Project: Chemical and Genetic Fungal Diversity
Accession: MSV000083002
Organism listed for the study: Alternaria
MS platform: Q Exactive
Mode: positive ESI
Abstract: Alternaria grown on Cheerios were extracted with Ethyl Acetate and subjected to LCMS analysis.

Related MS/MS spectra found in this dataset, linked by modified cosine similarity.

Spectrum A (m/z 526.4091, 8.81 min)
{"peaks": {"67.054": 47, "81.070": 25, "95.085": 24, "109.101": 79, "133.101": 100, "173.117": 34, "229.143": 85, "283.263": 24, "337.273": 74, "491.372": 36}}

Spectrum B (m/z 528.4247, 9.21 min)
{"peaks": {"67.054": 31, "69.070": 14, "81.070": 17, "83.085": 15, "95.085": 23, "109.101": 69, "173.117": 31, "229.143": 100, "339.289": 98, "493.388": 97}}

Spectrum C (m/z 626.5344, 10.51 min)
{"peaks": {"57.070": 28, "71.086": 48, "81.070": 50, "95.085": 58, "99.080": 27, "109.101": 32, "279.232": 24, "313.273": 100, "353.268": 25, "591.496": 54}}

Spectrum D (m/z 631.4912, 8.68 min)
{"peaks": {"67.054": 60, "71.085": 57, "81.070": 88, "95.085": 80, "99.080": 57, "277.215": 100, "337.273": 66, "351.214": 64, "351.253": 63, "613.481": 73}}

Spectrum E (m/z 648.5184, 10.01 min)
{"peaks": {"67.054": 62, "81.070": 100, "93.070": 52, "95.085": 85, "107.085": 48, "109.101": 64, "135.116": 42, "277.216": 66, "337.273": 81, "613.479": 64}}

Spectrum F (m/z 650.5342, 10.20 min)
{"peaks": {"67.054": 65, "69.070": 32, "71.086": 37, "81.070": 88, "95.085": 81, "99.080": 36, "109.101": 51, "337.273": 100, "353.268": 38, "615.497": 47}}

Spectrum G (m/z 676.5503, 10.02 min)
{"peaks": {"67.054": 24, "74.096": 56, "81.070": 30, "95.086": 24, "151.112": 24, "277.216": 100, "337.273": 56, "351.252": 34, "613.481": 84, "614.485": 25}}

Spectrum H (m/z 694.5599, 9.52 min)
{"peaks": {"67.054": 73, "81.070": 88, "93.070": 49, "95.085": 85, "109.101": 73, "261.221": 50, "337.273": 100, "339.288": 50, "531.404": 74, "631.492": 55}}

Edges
C to F: +24.000, +C2
E to F: +2.016, +H2
F to H: +44.026, +C2H4O
A to F: +124.125, +C9H16
D to E: +17.027, +H3N
E to G: +28.032, +C2H4
A to B: +2.016, +H2

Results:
C: Ion C37H72NO6+, likely [M+NH4]+ of C37H68O6; structure open. Likely class: Glycerolipids. (p = 0.99)
F: Fragments: 337.273 C21H37O3+, 95.085 C7H11+, 81.070 C6H9+. Composition C39H72NO6+; not identified further. Likely class: Glycerolipids. (p = 0.97)
E: Composition C39H70NO6+; not identified further.
H: Formula only (level 4): C41H75NO7, [M+H]+.
A: Composition C30H56NO6+; not identified further.
D: Composition C39H67O6+; not identified further. (p = 0.97)
G: Precursor ion composition C41H74NO6+; no structure assigned.
B: Composition C30H58NO6+; not identified further. Likely class: Glycerolipids. (p = 1.00)
